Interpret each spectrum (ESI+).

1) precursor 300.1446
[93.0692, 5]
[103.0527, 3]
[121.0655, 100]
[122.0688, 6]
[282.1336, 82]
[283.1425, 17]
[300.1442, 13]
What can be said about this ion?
Ion C14H22NO6+, likely [M+H]+ of C14H21NO6; structure open. RT 31 s.
Ranked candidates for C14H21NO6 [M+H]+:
6% Oc1ccc(CCNCC2(O)OCC(O)C(O)C2O)cc1 (in silico)
5% OCC1OC(O)(CNCCc2ccc(O)cc2)C(O)C1O (in silico)
89% other
Annotated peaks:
93.0692: C7H9+
121.0655: C8H9O+
282.1336: C14H20NO5+ loss of H2O
300.1442: C14H22NO6+ (precursor)

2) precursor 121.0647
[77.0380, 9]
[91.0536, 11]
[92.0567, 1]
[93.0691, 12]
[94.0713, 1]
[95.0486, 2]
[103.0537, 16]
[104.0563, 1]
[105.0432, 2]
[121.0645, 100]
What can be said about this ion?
Composition C8H9O+; not identified further. RT 33 s.
Annotated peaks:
77.0380: C6H5+ loss of C2H4O
91.0536: C7H7+ loss of CH2O
93.0691: C7H9+ loss of CO
95.0486: C6H7O+ loss of C2H2
103.0537: C8H7+ loss of H2O
121.0645: C8H9O+ (precursor)

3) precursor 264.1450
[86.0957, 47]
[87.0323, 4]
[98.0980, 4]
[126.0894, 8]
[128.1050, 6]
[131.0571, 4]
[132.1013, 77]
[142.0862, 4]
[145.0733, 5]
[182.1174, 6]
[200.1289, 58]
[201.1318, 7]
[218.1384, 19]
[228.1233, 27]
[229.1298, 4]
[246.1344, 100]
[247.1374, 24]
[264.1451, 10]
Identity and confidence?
Ion C11H22NO6+, likely [M+H]+ of C11H21NO6; structure open. Class: Carboxylic acids and derivatives. RT 34 s.
Ranked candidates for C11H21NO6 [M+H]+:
8% CC(C)CC(NCC(=O)C(O)C(O)CO)C(=O)O
3% CC(C)CC(NC1OC(CO)C(O)C1O)C(=O)O (in silico)
3% CC(C)CC(NC(=O)CC(O)C(O)CO)C(=O)O (in silico)
86% other
Annotated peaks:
86.0957: C5H12N+
132.1013: C6H14NO2+
142.0862: C7H12NO2+
182.1174: C10H16NO2+ loss of CH6O4
200.1289: C10H18NO3+ loss of CH2O2 + H2O
218.1384: C10H20NO4+ loss of CH2O2
228.1233: C11H18NO4+ loss of 2 H2O
246.1344: C11H20NO5+ loss of H2O
264.1451: C11H22NO6+ (precursor)

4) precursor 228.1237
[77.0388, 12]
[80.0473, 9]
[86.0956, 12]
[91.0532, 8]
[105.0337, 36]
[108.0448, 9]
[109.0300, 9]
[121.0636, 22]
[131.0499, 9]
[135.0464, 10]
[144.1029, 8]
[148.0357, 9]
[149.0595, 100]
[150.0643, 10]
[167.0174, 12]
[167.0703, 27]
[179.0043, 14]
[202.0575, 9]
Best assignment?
Composition C11H18NO4+; not identified further. RT 49 s.
Annotated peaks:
77.0388: C6H5+
86.0956: C5H12N+
105.0337: C7H5O+
108.0448: C6H6NO+
131.0499: C9H7O+ loss of C2H11NO3
144.1029: C7H14NO2+ loss of C4H4O2
149.0595: C9H9O2+ loss of C2H9NO2
167.0703: C9H11O3+ loss of C2H7NO

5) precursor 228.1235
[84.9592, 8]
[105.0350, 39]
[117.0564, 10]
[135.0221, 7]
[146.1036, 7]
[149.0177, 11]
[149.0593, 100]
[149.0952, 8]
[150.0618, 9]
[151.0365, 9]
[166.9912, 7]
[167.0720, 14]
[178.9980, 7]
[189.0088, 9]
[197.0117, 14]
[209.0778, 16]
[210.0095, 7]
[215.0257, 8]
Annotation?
Composition C11H18NO4+; not identified further. RT 56 s.
Annotated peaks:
117.0564: C8H7N+•
149.0593: C9H9O2+ loss of C2H9NO2
149.0952: C10H13O+ loss of CH5NO3

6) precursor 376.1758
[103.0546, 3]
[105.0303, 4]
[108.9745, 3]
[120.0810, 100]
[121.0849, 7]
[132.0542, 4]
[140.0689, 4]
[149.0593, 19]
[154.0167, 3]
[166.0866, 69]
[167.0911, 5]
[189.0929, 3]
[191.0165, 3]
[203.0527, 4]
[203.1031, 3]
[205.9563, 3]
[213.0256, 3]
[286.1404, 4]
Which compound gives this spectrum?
Composition C20H26NO6+; not identified further. RT 66 s.
Annotated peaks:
120.0810: C8H10N+
149.0593: C9H9O2+
166.0866: C9H12NO2+

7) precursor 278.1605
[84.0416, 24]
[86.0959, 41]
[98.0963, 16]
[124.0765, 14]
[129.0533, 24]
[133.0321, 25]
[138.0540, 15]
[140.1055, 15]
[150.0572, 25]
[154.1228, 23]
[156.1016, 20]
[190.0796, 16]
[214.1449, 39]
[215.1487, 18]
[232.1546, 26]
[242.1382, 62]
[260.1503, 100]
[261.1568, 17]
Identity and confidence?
Composition C12H24NO6+; not identified further. RT 76 s.
Ranked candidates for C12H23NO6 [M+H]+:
21% O=C(O)CCCCCN1CC(O)C(O)C(O)C1CO
4% O=COCCCCCN1CC(O)C(O)C(O)C1CO
75% other
Annotated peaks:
86.0959: C5H12N+
98.0963: C6H12N+
124.0765: C7H10NO+
154.1228: C9H16NO+
156.1016: C8H14NO2+
232.1546: C11H22NO4+ loss of CH2O2
242.1382: C12H20NO4+ loss of 2 H2O
260.1503: C12H22NO5+ loss of H2O

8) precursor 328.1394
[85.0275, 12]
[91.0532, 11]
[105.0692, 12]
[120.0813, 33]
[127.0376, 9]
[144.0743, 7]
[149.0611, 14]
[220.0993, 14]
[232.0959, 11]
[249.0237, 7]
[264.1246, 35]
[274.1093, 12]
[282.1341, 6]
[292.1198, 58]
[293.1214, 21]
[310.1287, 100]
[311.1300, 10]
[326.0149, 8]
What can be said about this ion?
Ion C15H22NO7+, likely [M+H]+ of C15H21NO7; structure open. RT 77 s.
Ranked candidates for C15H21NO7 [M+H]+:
20% O=CC(NC(Cc1ccccc1)C(=O)O)C(O)C(O)C(O)CO
80% other
Annotated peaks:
85.0275: C4H5O2+
105.0692: C8H9+
120.0813: C8H10N+
232.0959: C13H14NO3+ loss of C2H8O4
282.1341: C14H20NO5+ loss of CH2O2
310.1287: C15H20NO6+ loss of H2O

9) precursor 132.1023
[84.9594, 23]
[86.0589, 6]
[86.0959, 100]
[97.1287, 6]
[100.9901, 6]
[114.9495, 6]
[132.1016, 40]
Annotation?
Ion C6H14NO2+, likely [M+H]+ of C6H13NO2; structure open. RT 131 s.
Ranked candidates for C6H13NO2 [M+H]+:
14% Leucine, CC(C)CC(N)C(=O)O
4% Isoleucine, CCC(C)C(N)C(=O)O
82% other
Annotated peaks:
86.0959: C5H12N+ loss of CH2O2
132.1016: C6H14NO2+ (precursor)

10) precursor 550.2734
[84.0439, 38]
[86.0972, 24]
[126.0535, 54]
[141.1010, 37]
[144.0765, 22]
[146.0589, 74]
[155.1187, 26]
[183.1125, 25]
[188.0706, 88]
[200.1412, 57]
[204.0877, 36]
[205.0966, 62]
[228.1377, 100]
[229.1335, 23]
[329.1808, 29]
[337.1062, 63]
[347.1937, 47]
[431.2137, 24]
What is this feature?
Ion C22H40N5O11+, likely [M+H]+ of C22H39N5O11; structure open. RT 147 s.
Annotated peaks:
84.0439: C4H6NO+
86.0972: C5H12N+
126.0535: C4H6N4O+•
144.0765: C5H10N3O2+
146.0589: C7H6N4+•
155.1187: C8H15N2O+
183.1125: C9H15N2O2+
188.0706: C11H10NO2+
205.0966: C11H13N2O2+
228.1377: C15H18NO+
229.1335: C14H17N2O+
329.1808: C13H29O9+
431.2137: C18H31N4O8+

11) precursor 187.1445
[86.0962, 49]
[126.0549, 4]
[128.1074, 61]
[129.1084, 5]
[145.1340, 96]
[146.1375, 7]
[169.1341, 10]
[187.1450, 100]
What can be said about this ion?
Best structure, with high confidence: N-(5-acetamidopentyl)acetamide, CC(=O)NCCCCCNC(C)=O (C9H18N2O2, [M+H]+). RT 152 s.
Ranked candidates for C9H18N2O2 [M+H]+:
99% N-(5-acetamidopentyl)acetamide, CC(=O)NCCCCCNC(C)=O
1% other
Annotated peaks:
86.0962: C5H12N+
128.1074: C7H14NO+ (piece *CCCCCNC(C)=O)
145.1340: C7H17N2O+ loss of C2H2O
169.1341: C9H17N2O+ loss of H2O
187.1450: C9H19N2O2+ (precursor)

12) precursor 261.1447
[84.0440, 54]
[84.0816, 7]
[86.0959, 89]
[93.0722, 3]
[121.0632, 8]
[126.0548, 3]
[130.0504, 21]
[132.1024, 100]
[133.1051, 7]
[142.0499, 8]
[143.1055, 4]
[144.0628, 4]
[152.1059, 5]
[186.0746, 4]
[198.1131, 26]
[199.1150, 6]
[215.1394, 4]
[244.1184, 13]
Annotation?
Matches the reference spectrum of gamma-Glutamylleucine. Formula C11H20N2O5, ion [M+H]+, structure CC(C)CC(NC(=O)CCC(N)C(=O)O)C(=O)O. A positional isomer or stereoisomer could give the same spectrum. RT 154 s.
Annotated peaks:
84.0440: C4H6NO+
86.0959: C5H12N+
130.0504: C5H8NO3+
132.1024: C6H14NO2+
142.0499: C6H8NO3+
198.1131: C10H16NO3+ loss of CH5NO2
244.1184: C11H18NO5+ loss of NH3

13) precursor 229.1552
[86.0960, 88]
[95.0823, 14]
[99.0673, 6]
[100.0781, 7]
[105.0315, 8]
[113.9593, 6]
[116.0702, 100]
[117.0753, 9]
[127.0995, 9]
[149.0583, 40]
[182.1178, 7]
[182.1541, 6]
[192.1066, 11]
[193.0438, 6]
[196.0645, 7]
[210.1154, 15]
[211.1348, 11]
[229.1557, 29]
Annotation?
Ion C11H21N2O3+, likely [M+H]+ of C11H20N2O3; structure open. Class: Carboxylic acids and derivatives. RT 156 s.
Ranked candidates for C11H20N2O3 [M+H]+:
14% H-Ile-Pro-OH, CCC(C)C(N)C(=O)N1CCCC1C(=O)O
12% Leucylproline, CC(C)CC(N)C(=O)N1CCCC1C(=O)O
74% other
Annotated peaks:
86.0960: C5H12N+
116.0702: C5H10NO2+
182.1178: C10H16NO2+ loss of CH5NO
229.1557: C11H21N2O3+ (precursor)

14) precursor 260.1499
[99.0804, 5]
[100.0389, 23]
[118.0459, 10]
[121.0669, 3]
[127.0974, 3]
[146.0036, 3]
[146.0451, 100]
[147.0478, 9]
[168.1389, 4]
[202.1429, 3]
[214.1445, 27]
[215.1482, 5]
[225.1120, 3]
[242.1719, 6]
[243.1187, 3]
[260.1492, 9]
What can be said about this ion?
Ion C12H22NO5+, likely [M+H]+ of C12H21NO5; structure open. RT 165 s.
Ranked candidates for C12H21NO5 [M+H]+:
20% CCCCCC(=O)CC(NC(C)C(=O)O)C(=O)O (in silico)
80% other
Annotated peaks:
99.0804: C6H11O+
100.0389: C4H6NO2+
146.0451: C5H8NO4+
168.1389: C10H18NO+ loss of C2H4O4
214.1445: C11H20NO3+ loss of CH2O2
260.1492: C12H22NO5+ (precursor)

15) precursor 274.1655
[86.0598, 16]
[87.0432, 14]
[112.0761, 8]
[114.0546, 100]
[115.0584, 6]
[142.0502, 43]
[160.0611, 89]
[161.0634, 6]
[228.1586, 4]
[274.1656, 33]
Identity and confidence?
Ion C13H24NO5+, likely [M+H]+ of C13H23NO5; structure open. Class: Carboxylic acids and derivatives. RT 165 s.
Ranked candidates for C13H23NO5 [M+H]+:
21% CCCCCC(=O)CC(NCCCC(=O)O)C(=O)O (in silico)
79% other
Annotated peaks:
86.0598: C4H8NO+
87.0432: C4H7O2+
112.0761: C6H10NO+
114.0546: C5H8NO2+
142.0502: C6H8NO3+
160.0611: C6H10NO4+
274.1656: C13H24NO5+ (precursor)

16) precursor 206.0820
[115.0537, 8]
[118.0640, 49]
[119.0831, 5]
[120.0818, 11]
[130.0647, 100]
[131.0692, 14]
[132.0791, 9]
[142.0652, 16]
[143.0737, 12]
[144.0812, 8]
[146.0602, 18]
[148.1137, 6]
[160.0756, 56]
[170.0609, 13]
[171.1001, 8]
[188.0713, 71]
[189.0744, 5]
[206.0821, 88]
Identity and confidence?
Indolelactic acid, C11H11NO3, [M+H]+, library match (level 2). SMILES O=C(O)C(O)Cc1c[nH]c2ccccc12 A positional isomer or stereoisomer could give the same spectrum. RT 172 s.
Annotated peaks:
115.0537: C9H7+ loss of C2H5NO3
130.0647: C9H8N+ indolylmethyl (quinolinium)
142.0652: C10H8N+ loss of CH2O2 + H2O
143.0737: C10H9N+•
144.0812: C10H10N+ loss of CH2O3
146.0602: C9H8NO+ loss of C2H4O2
160.0756: C10H10NO+ loss of CH2O2
170.0609: C11H8NO+ loss of 2 H2O
188.0713: C11H10NO2+ loss of H2O
206.0821: C11H12NO3+ (precursor)

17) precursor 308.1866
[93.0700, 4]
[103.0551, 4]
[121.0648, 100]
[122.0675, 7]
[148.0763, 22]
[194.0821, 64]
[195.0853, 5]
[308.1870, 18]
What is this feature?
Ion C17H26NO4+, likely [M+H]+ of C17H25NO4; structure open. RT 177 s.
Ranked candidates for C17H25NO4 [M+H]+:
17% CCCCCC(=O)CC(NCCc1ccc(O)cc1)C(=O)O (in silico)
83% other
Annotated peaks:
93.0700: C7H9+
121.0648: C8H9O+
148.0763: C9H10NO+
194.0821: C10H12NO3+
308.1870: C17H26NO4+ (precursor)

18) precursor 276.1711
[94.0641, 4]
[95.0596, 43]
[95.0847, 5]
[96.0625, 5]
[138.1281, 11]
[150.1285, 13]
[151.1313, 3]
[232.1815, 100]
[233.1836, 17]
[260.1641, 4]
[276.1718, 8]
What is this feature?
Composition C15H22N3O2+; not identified further. RT 179 s.
Ranked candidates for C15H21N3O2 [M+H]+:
12% CCCCCc1cccn1C(Cc1cnc[nH]1)C(=O)O (in silico)
88% other
Annotated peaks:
95.0596: C5H7N2+
95.0847: C7H11+
138.1281: C9H16N+
150.1285: C10H16N+
232.1815: C14H22N3+ loss of CO2
276.1718: C15H22N3O2+ (precursor)

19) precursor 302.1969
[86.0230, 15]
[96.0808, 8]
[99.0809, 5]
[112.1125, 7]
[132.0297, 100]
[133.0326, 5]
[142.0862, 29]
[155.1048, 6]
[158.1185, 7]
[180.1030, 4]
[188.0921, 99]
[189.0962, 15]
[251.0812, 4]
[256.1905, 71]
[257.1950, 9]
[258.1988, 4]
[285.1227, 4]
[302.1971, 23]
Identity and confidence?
Ion C15H28NO5+, likely [M+H]+ of C15H27NO5; structure open. RT 183 s.
Annotated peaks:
86.0230: C3H4NO2+
96.0808: C6H10N+
99.0809: C6H11O+
112.1125: C7H14N+
132.0297: C4H6NO4+
142.0862: C7H12NO2+
158.1185: C8H16NO2+
188.0921: C8H14NO4+
256.1905: C14H26NO3+ loss of CH2O2
302.1971: C15H28NO5+ (precursor)

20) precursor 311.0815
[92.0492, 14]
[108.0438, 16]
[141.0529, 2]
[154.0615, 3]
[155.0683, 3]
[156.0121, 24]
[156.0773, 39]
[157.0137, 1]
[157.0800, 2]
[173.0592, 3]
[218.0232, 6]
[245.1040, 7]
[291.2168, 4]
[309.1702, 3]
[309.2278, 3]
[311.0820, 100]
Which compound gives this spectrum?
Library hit: Sulfadimethoxine; C12H14N4O4S; [M+H]+; COc1cc(NS(=O)(=O)c2ccc(N)cc2)nc(OC)n1. Alternative with the same formula: Sulfadoxine (COc1ncnc(NS(=O)(=O)c2ccc(N)cc2)c1OC). RT 190 s.
Annotated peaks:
92.0492: C6H6N+
108.0438: C6H6NO+
154.0615: C6H8N3O2+
156.0121: C6H6NO2S+
156.0773: C6H10N3O2+
218.0232: C6H8N3O4S+ loss of C6H7N
245.1040: C12H13N4O2+ loss of H2O2S
311.0820: C12H15N4O4S+ (precursor)

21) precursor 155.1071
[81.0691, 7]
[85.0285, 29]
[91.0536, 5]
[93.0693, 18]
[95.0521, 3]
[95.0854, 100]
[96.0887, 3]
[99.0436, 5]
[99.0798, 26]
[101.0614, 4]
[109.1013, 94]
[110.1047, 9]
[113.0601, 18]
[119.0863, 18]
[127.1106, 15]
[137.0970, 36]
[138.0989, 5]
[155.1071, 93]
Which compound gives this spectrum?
Ion C9H15O2+, likely [M+H]+ of C9H14O2; structure open. RT 191 s.
Ranked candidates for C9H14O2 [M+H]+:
14% 5-pent-1-enyloxolan-2-one, CCCC=CC1CCC(=O)O1
4% 5-(3-methylbut-1-enyl)oxolan-2-one, CC(C)C=CC1CCC(=O)O1
82% other
Annotated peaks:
81.0691: C6H9+ loss of C3H6O2
85.0285: C4H5O2+ loss of C5H10
91.0536: C7H7+ loss of C2H8O2
93.0693: C7H9+ loss of C2H6O2
95.0854: C7H11+ loss of C2H4O2
99.0436: C5H7O2+ loss of C4H8
99.0798: C6H11O+ loss of C3H4O
109.1013: C8H13+ loss of CH2O2
113.0601: C6H9O2+ loss of C3H6
119.0863: C9H11+ loss of 2 H2O
137.0970: C9H13O+ loss of H2O
155.1071: C9H15O2+ (precursor)

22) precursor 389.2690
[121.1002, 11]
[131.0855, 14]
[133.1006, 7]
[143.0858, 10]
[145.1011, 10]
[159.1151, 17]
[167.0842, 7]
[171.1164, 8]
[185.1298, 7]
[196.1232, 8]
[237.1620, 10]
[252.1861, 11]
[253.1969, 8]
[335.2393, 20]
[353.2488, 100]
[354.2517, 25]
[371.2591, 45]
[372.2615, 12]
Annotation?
Composition C24H37O4+; not identified further. RT 197 s.
Ranked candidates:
9% 3,12-Diketocholanic acid, CC(CCC(=O)O)C1CCC2C3CCC4CC(=O)CCC4(C)C3CC(=O)C12C as [M+H]+
6% CC(CCC(=O)O)C1CC(=O)C2=C3CCC4CC(O)CCC4(C)C3CCC21C as [M+H]+
5% CC(CCC(=O)O)C1CCC2C3C(O)C(O)C4CC(O)CCC4(C)C3CC(O)C12C as [M+H-2H2O]+
3% 3beta,7alpha,12alpha-Trihydroxychol-5-en-24-oic Acid, CC(CCC(=O)O)C1CCC2C3C(O)C=C4CC(O)CCC4(C)C3CC(O)C12C as [M+H-H2O]+
77% other
Annotated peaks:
121.1002: C9H13+
131.0855: C10H11+
133.1006: C10H13+
143.0858: C11H11+
145.1011: C11H13+
171.1164: C13H15+
353.2488: C24H33O2+ loss of 2 H2O
371.2591: C24H35O3+ loss of H2O

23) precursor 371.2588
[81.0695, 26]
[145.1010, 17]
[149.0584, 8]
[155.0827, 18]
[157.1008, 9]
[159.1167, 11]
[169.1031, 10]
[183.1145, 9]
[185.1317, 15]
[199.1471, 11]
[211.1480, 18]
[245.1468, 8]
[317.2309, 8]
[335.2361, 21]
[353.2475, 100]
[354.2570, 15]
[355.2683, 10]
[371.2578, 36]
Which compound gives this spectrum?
Composition C24H35O3+; not identified further. RT 199 s.
Annotated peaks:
81.0695: C6H9+
145.1010: C11H13+
157.1008: C12H13+
159.1167: C12H15+
185.1317: C14H17+
211.1480: C16H19+
335.2361: C24H31O+ loss of 2 H2O
353.2475: C24H33O2+ loss of H2O
371.2578: C24H35O3+ (precursor)

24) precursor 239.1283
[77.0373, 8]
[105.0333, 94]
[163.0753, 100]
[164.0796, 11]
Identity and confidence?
Ion C13H19O4+, likely [M+H]+ of C13H18O4; structure open. RT 205 s.
Ranked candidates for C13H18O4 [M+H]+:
30% 1-(2-hydroxypropoxy)propan-2-yl benzoate, CC(O)COCC(C)OC(=O)c1ccccc1
12% 3-(3-hydroxypropoxy)propyl benzoate, O=C(OCCCOCCCO)c1ccccc1
6% 2-(2-hydroxypropoxy)propyl benzoate, CC(O)COC(C)COC(=O)c1ccccc1
6% 1-(1-hydroxypropan-2-yloxy)propan-2-yl benzoate, CC(CO)OCC(C)OC(=O)c1ccccc1
3% 2-(1-hydroxypropan-2-yloxy)propyl benzoate, CC(CO)OC(C)COC(=O)c1ccccc1
43% other
Annotated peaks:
105.0333: C7H5O+
163.0753: C10H11O2+ loss of C3H8O2

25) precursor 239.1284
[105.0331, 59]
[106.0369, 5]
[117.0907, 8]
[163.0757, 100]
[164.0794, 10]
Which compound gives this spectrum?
Ion C13H19O4+, likely [M+H]+ of C13H18O4; structure open. RT 211 s.
Ranked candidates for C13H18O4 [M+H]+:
30% 1-(2-hydroxypropoxy)propan-2-yl benzoate, CC(O)COCC(C)OC(=O)c1ccccc1
12% 3-(3-hydroxypropoxy)propyl benzoate, O=C(OCCCOCCCO)c1ccccc1
6% 2-(2-hydroxypropoxy)propyl benzoate, CC(O)COC(C)COC(=O)c1ccccc1
6% 1-(1-hydroxypropan-2-yloxy)propan-2-yl benzoate, CC(CO)OCC(C)OC(=O)c1ccccc1
3% 2-(1-hydroxypropan-2-yloxy)propyl benzoate, CC(CO)OC(C)COC(=O)c1ccccc1
43% other
Annotated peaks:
105.0331: C7H5O+
117.0907: C6H13O2+
163.0757: C10H11O2+ loss of C3H8O2

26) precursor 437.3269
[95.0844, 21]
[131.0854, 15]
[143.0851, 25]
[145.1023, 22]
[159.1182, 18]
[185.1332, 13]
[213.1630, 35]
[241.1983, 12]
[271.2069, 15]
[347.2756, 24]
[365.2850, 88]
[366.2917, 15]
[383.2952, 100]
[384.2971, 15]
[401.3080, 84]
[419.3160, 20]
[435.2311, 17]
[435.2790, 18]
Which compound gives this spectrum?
Composition C26H45O5+; not identified further. Class: Steroids and steroid derivatives. RT 211 s.
Ranked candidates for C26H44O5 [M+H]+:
14% CCC1C(O)C2C3CCC(C(C)CCC(=O)O)C3(C)CC(O)C2C2(C)CCC(O)CC12
14% CCC1C(O)C2C(CC(O)C3(C)C(C(C)CCC(=O)O)CCC23)C2(C)CCC(O)CC12
11% CC(CCCCC(=O)O)C1CCC2C3C(O)C(O)C4CC(O)CCC4(C)C3CCC12C
4% CCOC(=O)CCC(C)C1CCC2C3C(O)C(O)C4CC(O)CCC4(C)C3CCC12C
57% other
Annotated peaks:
131.0854: C10H11+
143.0851: C11H11+
185.1332: C14H17+
213.1630: C16H21+
365.2850: C26H37O+ loss of H8O4
366.2917: C26H38O+•
383.2952: C26H39O2+ loss of 3 H2O
419.3160: C26H43O4+ loss of H2O

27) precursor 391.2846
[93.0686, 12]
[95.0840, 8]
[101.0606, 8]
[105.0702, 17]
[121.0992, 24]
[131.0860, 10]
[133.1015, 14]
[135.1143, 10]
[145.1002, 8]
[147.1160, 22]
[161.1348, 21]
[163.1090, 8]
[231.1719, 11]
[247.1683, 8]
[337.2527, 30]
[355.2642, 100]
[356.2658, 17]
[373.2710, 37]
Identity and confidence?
Composition C24H39O4+; not identified further. RT 213 s.
Annotated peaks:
101.0606: C5H9O2+
105.0702: C8H9+
131.0860: C10H11+
133.1015: C10H13+
145.1002: C11H13+
147.1160: C11H15+
337.2527: C24H33O+ loss of 3 H2O
355.2642: C24H35O2+ loss of 2 H2O

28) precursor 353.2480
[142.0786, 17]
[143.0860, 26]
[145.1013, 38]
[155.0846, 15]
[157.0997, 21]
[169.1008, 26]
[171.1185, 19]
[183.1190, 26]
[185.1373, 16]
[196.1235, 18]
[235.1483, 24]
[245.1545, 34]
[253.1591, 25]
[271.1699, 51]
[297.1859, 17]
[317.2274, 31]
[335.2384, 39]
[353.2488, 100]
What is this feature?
Composition C24H33O2+; not identified further. RT 216 s.
Annotated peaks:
142.0786: C11H10+•
143.0860: C11H11+
145.1013: C11H13+
169.1008: C13H13+
235.1483: C18H19+
245.1545: C16H21O2+
253.1591: C18H21O+
271.1699: C18H23O2+ loss of C6H10
297.1859: C20H25O2+ loss of C4H8
317.2274: C24H29+ loss of 2 H2O
353.2488: C24H33O2+ (precursor)

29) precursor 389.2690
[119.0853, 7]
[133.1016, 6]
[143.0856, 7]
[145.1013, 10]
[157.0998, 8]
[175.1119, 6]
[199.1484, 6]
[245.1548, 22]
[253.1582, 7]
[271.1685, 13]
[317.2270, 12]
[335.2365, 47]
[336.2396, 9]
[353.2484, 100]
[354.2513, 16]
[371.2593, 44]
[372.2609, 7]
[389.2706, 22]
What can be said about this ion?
Composition C24H37O4+; not identified further. RT 216 s.
Annotated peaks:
119.0853: C9H11+
133.1016: C10H13+
143.0856: C11H11+
145.1013: C11H13+
175.1119: C12H15O+
199.1484: C15H19+
271.1685: C18H23O2+
317.2270: C24H29+ loss of H8O4
335.2365: C24H31O+ loss of 3 H2O
353.2484: C24H33O2+ loss of 2 H2O
371.2593: C24H35O3+ loss of H2O
389.2706: C24H37O4+ (precursor)

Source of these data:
Species: Homo sapiens
Mass spectrometer: maXis
Study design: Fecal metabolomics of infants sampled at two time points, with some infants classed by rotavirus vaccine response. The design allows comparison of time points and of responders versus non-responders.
Clinical group: rotavirus vaccine non-responder
Extract: ethanol extraction
Recent antibiotic use: <1 month
Material: stool
Data set: CMI - UVA Fecal Metabolomics 10.11.2018
MassIVE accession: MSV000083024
